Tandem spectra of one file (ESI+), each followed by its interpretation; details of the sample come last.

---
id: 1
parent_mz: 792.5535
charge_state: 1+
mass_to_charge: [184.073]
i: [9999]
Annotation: Ion formula probably C45H79NO8P+. Elutes at 7.9 min. Collision energy 30.
Peak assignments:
- 184.073 = C5H15NO4P+

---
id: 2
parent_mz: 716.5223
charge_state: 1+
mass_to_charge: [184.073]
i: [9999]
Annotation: C39H75NO8P+; most likely C39H74NO8P as [M+H]+. No structure assigned. Likely class: Glycerophospholipids. Estimated probability 0.97. Elutes at 7.9 min. Collision energy 30.
Peak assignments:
- 184.073 = C5H15NO4P+

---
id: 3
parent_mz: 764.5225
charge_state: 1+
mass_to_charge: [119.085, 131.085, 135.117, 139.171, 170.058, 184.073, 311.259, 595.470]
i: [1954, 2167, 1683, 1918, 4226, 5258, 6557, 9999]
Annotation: The ion is C43H75NO8P+. Likely class: Glycerophospholipids. Estimated probability 0.99. Elutes at 7.9 min. Collision energy 30.
Peak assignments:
- 119.085 = C9H11+
- 131.085 = C10H11+
- 135.117 = C10H15+
- 170.058 = C4H13NO4P+
- 184.073 = C5H15NO4P+
- 311.259 = C22H33N+•

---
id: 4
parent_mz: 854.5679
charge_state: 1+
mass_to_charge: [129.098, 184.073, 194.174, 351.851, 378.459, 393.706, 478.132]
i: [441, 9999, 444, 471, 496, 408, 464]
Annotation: Not annotated. Elutes at 7.9 min. Collision energy 30.

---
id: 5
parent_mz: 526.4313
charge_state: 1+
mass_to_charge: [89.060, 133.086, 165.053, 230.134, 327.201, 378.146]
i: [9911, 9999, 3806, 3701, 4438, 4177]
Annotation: C27H60NO8+; most likely C27H56O8 as [M+NH4]+. No structure assigned. Likely class: Organooxygen compounds. Estimated probability 0.94. Elutes at 7.9 min. Collision energy 30.
Peak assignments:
- 327.201 = C14H31O8+
Chance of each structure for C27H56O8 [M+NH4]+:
- 30% CCCCCCCCCCCCCOCCOCCOCCOCCOCCOCCOCCO
- 7% CC(C)CCCCCCCCCCOCCOCCOCCOCCOCCOCCOCCO
- 4% CCCCCCCCCCCC(C)OCCOCCOCCOCCOCCOCCOCCO (in silico)
- 59% not listed

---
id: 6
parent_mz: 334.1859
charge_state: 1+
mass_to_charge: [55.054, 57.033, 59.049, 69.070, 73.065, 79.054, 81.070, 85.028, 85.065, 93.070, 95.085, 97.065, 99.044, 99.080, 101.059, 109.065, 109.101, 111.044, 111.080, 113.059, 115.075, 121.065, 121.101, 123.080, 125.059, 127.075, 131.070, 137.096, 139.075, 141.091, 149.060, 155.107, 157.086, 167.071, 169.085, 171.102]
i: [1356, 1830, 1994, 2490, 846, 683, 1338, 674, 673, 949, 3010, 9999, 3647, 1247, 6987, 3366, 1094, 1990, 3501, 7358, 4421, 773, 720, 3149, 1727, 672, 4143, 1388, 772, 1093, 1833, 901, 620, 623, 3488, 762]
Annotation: The ion is C15H28NO7+. Estimated probability 0.98. Elutes at 8.0 min. Collision energy 30.
Peak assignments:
- 55.054 = C4H7+
- 57.033 = C3H5O+
- 59.049 = C3H7O+
- 69.070 = C5H9+
- 73.065 = C4H9O+
- 79.054 = C6H7+
- 81.070 = C6H9+
- 85.028 = C4H5O2+
- 85.065 = C5H9O+
- 93.070 = C7H9+
- 95.085 = C7H11+
- 97.065 = C6H9O+
- 99.044 = C5H7O2+
- 99.080 = C6H11O+
- 101.059 = C5H9O2+
- 109.065 = C7H9O+
- 109.101 = C8H13+
- 111.044 = C6H7O2+
- 111.080 = C7H11O+
- 113.059 = C6H9O2+
- 115.075 = C6H11O2+
- 121.065 = C8H9O+
- 121.101 = C9H13+
- 123.080 = C8H11O+
- 125.059 = C7H9O2+
- 127.075 = C7H11O2+
- 131.070 = C6H11O3+
- 137.096 = C9H13O+
- 139.075 = C8H11O2+
- 141.091 = C8H13O2+
- 149.060 = C9H9O2+
- 155.107 = C9H15O2+
- 157.086 = C8H13O3+
- 167.071 = C9H11O3+
- 169.085 = C9H13O3+
- 171.102 = C9H15O3+

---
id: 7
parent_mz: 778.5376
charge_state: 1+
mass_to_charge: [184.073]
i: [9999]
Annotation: C44H77NO8P+; most likely C44H76NO8P as [M+H]+. No structure assigned. Likely class: Glycerophospholipids. Estimated probability 0.97. Elutes at 8.0 min. Collision energy 30.
Peak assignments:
- 184.073 = C5H15NO4P+

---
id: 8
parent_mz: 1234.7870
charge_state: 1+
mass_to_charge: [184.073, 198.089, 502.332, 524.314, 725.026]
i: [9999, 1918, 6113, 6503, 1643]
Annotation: Unassigned. Elutes at 8.0 min. Collision energy 30.

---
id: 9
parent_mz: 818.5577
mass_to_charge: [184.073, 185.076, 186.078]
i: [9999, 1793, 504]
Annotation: Unknown. Elutes at 8.0 min. Collision energy 30.

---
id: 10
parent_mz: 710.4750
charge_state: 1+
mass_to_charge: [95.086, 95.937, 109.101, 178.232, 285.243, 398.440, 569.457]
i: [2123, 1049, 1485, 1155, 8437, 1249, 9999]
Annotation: [M+H]+ of PE 34:5, C39H68NO8P (rule-based lipid annotation). Elutes at 8.0 min. Collision energy 30.
Peak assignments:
- 95.086 = C7H11+
- 109.101 = C8H13+
- 285.243 = C17H33O3+
- 569.457 = C37H61O4+

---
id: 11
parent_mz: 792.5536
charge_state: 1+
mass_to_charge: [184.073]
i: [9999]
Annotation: Ion formula probably C45H79NO8P+. Elutes at 8.0 min. Collision energy 30.
Peak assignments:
- 184.073 = C5H15NO4P+

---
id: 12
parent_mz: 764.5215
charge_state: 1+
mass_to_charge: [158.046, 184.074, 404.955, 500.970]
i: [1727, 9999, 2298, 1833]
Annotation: The ion is C41H76NNaO8P+. Likely class: Glycerophospholipids. Another ion of the same compound would help confirm this. Estimated probability 0.92. Elutes at 8.0 min. Collision energy 30.

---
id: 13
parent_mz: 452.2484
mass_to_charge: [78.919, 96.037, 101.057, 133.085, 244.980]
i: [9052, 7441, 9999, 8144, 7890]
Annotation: No confident match or formula. Elutes at 8.1 min. Collision energy 30.

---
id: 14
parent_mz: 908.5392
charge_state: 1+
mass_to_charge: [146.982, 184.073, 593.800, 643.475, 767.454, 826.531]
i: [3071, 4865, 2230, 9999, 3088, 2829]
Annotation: No annotation. Elutes at 8.1 min. Collision energy 30.

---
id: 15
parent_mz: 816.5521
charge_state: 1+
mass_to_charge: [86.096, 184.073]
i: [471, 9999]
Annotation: Ion formula probably C47H79NO8P+. Elutes at 8.1 min. Collision energy 30.
Peak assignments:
- 86.096 = C5H12N+
- 184.073 = C5H15NO4P+

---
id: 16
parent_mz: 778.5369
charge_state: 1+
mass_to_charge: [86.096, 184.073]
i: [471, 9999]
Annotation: PC 36:6, C44H76NO8P, [M+H]+; phosphatidylcholine by its class-specific fragments. Only the total of carbons and double bonds is known. Elutes at 8.1 min. Collision energy 30.
Peak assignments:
- 86.096 = C5H12N+
- 184.073 = C5H15NO4P+

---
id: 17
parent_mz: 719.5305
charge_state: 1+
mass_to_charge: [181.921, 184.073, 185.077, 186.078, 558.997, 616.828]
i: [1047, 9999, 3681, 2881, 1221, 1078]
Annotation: Not annotated. Elutes at 8.1 min. Collision energy 30.

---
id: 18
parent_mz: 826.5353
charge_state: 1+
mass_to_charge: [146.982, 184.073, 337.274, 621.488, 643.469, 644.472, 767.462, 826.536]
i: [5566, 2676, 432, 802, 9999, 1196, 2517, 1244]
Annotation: C46H78NNaO8P+; most likely C46H78NO8P as [M+Na]+. No structure assigned. Likely class: Glycerophospholipids. Estimated probability 0.99. Elutes at 8.1 min. Collision energy 30.
Peak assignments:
- 146.982 = C2H5NaO4P+
- 337.274 = C21H37O3+
- 621.488 = C41H65O4+
- 767.462 = C43H69NaO8P+
- 826.536 = precursor

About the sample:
Acquired on: Thermo Orbitrap ID-X Tribrid
Method: positive mode lipidomics, C18
Run type: pooled QC
Sample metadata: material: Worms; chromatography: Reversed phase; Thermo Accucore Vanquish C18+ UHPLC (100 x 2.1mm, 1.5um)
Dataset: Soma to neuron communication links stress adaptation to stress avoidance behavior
